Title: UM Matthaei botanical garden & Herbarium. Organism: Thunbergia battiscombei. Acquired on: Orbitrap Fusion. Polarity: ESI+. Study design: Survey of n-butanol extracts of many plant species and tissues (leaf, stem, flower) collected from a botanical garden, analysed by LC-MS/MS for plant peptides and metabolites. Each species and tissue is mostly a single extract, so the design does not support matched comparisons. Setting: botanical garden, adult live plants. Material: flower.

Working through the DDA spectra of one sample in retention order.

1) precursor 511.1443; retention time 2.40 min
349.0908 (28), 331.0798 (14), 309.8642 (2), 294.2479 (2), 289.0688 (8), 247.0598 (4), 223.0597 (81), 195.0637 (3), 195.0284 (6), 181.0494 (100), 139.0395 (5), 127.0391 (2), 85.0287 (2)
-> Ion C23H27O13+, likely [M+H]+ of C23H26O13; structure open. Estimated probability 0.98.
Chance of each structure for C23H26O13 [M+H]+: COc1cc(C(=O)C(=Cc2c(O)cc(O)cc2O)OC2OC(CO)C(O)C(O)C2O)cc(OC)c1O (0.10); something else (0.90)
Annotated peaks: 139.0395 = C7H7O3+; 181.0494 = C9H9O4+; 195.0284 = C9H7O5+; 223.0597 = C11H11O5+; 247.0598 = C13H11O5+; 349.0908 = C17H17O8+

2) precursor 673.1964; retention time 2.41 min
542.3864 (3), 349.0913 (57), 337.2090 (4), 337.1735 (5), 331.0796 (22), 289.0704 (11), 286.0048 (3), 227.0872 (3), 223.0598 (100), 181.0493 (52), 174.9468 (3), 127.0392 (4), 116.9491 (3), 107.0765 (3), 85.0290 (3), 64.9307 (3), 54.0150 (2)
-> Composition C29H37O18+; not identified further. Estimated probability 0.99.
Annotated peaks: 127.0392 = C6H7O3+; 181.0493 = C9H9O4+; 223.0598 = C11H11O5+; 289.0704 = C15H13O6+; 349.0913 = C17H17O8+

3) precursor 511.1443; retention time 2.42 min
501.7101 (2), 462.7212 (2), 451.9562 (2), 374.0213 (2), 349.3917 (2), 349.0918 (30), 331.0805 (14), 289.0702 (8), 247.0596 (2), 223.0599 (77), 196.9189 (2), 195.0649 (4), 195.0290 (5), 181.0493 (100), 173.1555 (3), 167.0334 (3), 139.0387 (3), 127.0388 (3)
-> Composition C23H27O13+; not identified further. Estimated probability 1.00.
Annotated peaks: 181.0493 = C9H9O4+; 195.0290 = C9H7O5+; 223.0599 = C11H11O5+; 289.0702 = C15H13O6+; 331.0805 = C17H15O7+; 349.0918 = C17H17O8+

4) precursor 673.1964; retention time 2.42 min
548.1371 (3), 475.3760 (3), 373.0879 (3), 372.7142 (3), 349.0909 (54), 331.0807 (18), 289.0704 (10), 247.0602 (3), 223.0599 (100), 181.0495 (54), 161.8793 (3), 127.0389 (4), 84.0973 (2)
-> Ion C29H37O18+, likely [M+H]+ of C29H36O18; structure open. Estimated probability 0.97.
Annotated peaks: 181.0495 = C9H9O4+; 223.0599 = C11H11O5+; 289.0704 = C15H13O6+; 331.0807 = C17H15O7+; 349.0909 = C17H17O8+

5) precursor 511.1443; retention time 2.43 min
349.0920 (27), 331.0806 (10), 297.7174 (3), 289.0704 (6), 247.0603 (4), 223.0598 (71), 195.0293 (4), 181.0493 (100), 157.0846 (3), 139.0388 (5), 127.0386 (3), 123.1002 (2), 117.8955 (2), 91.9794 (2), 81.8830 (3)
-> Composition C23H27O13+; not identified further. Estimated probability 1.00.
Annotated peaks: 139.0388 = C7H7O3+; 181.0493 = C9H9O4+; 195.0293 = C9H7O5+; 223.0598 = C11H11O5+; 289.0704 = C15H13O6+; 331.0806 = C17H15O7+; 349.0920 = C17H17O8+

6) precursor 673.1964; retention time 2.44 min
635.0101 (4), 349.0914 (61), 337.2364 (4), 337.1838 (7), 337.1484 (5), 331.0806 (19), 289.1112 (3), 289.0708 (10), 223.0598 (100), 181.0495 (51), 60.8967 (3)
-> Ion C29H37O18+, likely [M+H]+ of C29H36O18; structure open. Estimated probability 0.96.
Annotated peaks: 181.0495 = C9H9O4+; 223.0598 = C11H11O5+; 289.0708 = C15H13O6+; 331.0806 = C17H15O7+; 337.1484 = C14H25O9+; 349.0914 = C17H17O8+

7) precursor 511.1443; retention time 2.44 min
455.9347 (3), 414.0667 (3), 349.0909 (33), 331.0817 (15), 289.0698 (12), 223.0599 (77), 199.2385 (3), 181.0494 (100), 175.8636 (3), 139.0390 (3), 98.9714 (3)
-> Composition C23H27O13+; not identified further. Estimated probability 1.00.
Annotated peaks: 181.0494 = C9H9O4+; 223.0599 = C11H11O5+; 289.0698 = C15H13O6+; 331.0817 = C17H15O7+; 349.0909 = C17H17O8+

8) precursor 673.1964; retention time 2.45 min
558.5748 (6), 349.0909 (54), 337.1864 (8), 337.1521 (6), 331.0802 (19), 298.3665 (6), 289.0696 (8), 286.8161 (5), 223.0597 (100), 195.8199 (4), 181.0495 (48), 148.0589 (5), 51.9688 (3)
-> Ion C29H37O18+, likely [M+H]+ of C29H36O18; structure open. Estimated probability 0.96.
Annotated peaks: 181.0495 = C9H9O4+; 223.0597 = C11H11O5+; 289.0696 = C15H13O6+; 331.0802 = C17H15O7+; 337.1864 = C15H29O8+; 349.0909 = C17H17O8+

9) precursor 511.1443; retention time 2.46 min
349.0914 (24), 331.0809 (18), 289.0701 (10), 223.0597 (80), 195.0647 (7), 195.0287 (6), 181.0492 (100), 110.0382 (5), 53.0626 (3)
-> Composition C23H27O13+; not identified further. Estimated probability 1.00.
Annotated peaks: 181.0492 = C9H9O4+; 195.0287 = C9H7O5+; 195.0647 = C10H11O4+; 223.0597 = C11H11O5+; 289.0701 = C15H13O6+; 331.0809 = C17H15O7+; 349.0914 = C17H17O8+

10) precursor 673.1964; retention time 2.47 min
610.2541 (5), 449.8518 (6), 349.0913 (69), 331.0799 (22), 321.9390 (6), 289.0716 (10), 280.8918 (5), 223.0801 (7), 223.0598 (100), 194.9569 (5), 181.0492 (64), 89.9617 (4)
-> Ion C29H37O18+, likely [M+H]+ of C29H36O18; structure open. Estimated probability 0.96.
Annotated peaks: 181.0492 = C9H9O4+; 223.0598 = C11H11O5+; 349.0913 = C17H17O8+

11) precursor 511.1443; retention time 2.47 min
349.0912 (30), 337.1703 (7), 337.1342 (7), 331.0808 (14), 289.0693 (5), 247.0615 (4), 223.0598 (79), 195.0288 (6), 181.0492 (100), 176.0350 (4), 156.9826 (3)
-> Ion C23H27O13+, likely [M+H]+ of C23H26O13; structure open. Estimated probability 0.97.
Chance of each structure for C23H26O13 [M+H]+: COc1cc(C(=O)C(=Cc2c(O)cc(O)cc2O)OC2OC(CO)C(O)C(O)C2O)cc(OC)c1O (0.10); something else (0.90)
Annotated peaks: 181.0492 = C9H9O4+; 195.0288 = C9H7O5+; 223.0598 = C11H11O5+; 331.0808 = C17H15O7+; 349.0912 = C17H17O8+

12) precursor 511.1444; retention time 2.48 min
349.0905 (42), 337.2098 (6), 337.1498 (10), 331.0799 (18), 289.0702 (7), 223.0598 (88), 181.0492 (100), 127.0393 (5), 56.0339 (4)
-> Ion C23H27O13+, likely [M+H]+ of C23H26O13; structure open. Estimated probability 0.96.
Chance of each structure for C23H26O13 [M+H]+: COc1cc(C(=O)C(=Cc2c(O)cc(O)cc2O)OC2OC(CO)C(O)C(O)C2O)cc(OC)c1O (0.10); something else (0.90)
Annotated peaks: 127.0393 = C6H7O3+; 181.0492 = C9H9O4+; 223.0598 = C11H11O5+; 289.0702 = C15H13O6+

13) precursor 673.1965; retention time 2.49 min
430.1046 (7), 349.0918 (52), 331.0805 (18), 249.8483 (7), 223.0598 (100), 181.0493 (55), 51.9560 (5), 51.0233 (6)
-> Ion C29H37O18+, likely [M+H]+ of C29H36O18; structure open. Estimated probability 0.97.
Annotated peaks: 51.0233 = C4H3+; 181.0493 = C9H9O4+; 223.0598 = C11H11O5+; 331.0805 = C17H15O7+; 349.0918 = C17H17O8+

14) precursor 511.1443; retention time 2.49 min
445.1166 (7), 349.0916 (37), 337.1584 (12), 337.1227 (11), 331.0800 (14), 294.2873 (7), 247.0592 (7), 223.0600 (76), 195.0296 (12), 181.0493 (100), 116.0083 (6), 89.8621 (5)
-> Ion C23H27O13+, likely [M+H]+ of C23H26O13; structure open. Estimated probability 0.96.
Chance of each structure for C23H26O13 [M+H]+: COc1cc(C(=O)C(=Cc2c(O)cc(O)cc2O)OC2OC(CO)C(O)C(O)C2O)cc(OC)c1O (0.10); something else (0.90)
Annotated peaks: 181.0493 = C9H9O4+; 195.0296 = C9H7O5+; 223.0600 = C11H11O5+; 247.0592 = C13H11O5+; 349.0916 = C17H17O8+

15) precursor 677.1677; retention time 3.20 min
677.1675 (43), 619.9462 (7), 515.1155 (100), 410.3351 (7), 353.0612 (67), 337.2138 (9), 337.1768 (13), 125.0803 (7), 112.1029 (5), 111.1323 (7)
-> Composition C29H34NaO17+; not identified further. Estimated probability 0.98.
Annotated peaks: 337.1768 = C20H26NaO3+; 337.2138 = C21H30NaO2+; 515.1155 = C23H24NaO12+; 677.1675 = C29H34NaO17+ precursor

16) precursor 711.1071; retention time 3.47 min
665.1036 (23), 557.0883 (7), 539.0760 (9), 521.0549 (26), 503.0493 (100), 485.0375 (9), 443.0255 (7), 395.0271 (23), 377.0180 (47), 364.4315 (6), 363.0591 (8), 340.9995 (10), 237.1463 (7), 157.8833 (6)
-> Unassigned.

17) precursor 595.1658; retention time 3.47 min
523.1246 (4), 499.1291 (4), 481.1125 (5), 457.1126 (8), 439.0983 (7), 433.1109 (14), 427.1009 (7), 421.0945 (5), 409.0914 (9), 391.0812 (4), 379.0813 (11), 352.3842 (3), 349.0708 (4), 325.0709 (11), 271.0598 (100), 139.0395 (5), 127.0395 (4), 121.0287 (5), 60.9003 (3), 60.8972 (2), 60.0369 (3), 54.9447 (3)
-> Composition C27H31O15+; not identified further. Estimated probability 1.00.
Annotated peaks: 121.0287 = C7H5O2+; 139.0395 = C7H7O3+; 271.0598 = C15H11O5+; 325.0709 = C18H13O6+; 427.1009 = C22H19O9+; 457.1126 = C23H21O10+; 481.1125 = C25H21O10+; 523.1246 = C27H23O11+ (H8O4 lost)

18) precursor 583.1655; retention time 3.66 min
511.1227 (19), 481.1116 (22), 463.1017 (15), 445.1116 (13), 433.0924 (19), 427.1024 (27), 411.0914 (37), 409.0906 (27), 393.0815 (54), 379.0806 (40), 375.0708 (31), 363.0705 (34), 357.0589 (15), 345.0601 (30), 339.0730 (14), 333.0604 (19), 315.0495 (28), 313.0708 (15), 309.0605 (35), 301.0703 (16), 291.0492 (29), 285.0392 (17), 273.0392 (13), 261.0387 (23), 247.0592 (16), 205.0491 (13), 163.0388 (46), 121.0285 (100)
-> Ion C26H31O15+, likely [M+H]+ of C26H30O15; structure open. Estimated probability 0.99.
Chance of each structure for C26H30O15 [M+H]+: O=C(CC(=O)c1c(O)c(C2OCC(O)C(O)C2O)c(O)c(C2OC(CO)C(O)C(O)C2O)c1O)c1ccc(O)cc1 (0.13); something else (0.87)
Annotated peaks: 121.0285 = C7H5O2+; 163.0388 = C9H7O3+; 205.0491 = C11H9O4+; 247.0592 = C13H11O5+; 261.0387 = C13H9O6+; 273.0392 = C14H9O6+; 285.0392 = C15H9O6+; 291.0492 = C14H11O7+; 301.0703 = C16H13O6+; 309.0605 = C14H13O8+; 313.0708 = C17H13O6+; 315.0495 = C16H11O7+; 333.0604 = C16H13O8+; 345.0601 = C17H13O8+; 363.0705 = C17H15O9+; 375.0708 = C18H15O9+; 393.0815 = C18H17O10+; 411.0914 = C18H19O11+; 433.0924 = C24H17O8+; 445.1116 = C22H21O10+; 463.1017 = C25H19O9+; 481.1116 = C25H21O10+; 511.1227 = C26H23O11+ (H8O4 lost)

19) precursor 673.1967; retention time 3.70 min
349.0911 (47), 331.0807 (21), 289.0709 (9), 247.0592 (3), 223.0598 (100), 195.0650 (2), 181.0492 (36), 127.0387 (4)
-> Composition C29H37O18+; not identified further. Estimated probability 0.99.
Annotated peaks: 181.0492 = C9H9O4+; 223.0598 = C11H11O5+; 289.0709 = C15H13O6+; 331.0807 = C17H15O7+; 349.0911 = C17H17O8+

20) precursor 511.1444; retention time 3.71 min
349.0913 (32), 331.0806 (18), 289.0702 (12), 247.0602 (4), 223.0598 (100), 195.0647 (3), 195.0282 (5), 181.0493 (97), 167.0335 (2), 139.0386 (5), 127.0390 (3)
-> Composition C23H27O13+; not identified further. Estimated probability 1.00.
Annotated peaks: 139.0386 = C7H7O3+; 181.0493 = C9H9O4+; 195.0282 = C9H7O5+; 223.0598 = C11H11O5+; 247.0602 = C13H11O5+; 289.0702 = C15H13O6+; 331.0806 = C17H15O7+; 349.0913 = C17H17O8+

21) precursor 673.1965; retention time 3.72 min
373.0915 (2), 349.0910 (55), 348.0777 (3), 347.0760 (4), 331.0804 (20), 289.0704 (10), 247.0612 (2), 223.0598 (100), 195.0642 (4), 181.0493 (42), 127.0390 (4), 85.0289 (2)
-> Composition C29H37O18+; not identified further. Estimated probability 0.99.
Annotated peaks: 181.0493 = C9H9O4+; 223.0598 = C11H11O5+; 289.0704 = C15H13O6+; 331.0804 = C17H15O7+; 349.0910 = C17H17O8+

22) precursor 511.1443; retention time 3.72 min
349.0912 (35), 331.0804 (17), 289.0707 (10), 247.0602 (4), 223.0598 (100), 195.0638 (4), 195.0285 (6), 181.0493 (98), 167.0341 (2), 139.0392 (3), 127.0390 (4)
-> Composition C23H27O13+; not identified further. Estimated probability 1.00.
Annotated peaks: 127.0390 = C6H7O3+; 181.0493 = C9H9O4+; 195.0285 = C9H7O5+; 223.0598 = C11H11O5+; 247.0602 = C13H11O5+; 289.0707 = C15H13O6+; 331.0804 = C17H15O7+; 349.0912 = C17H17O8+
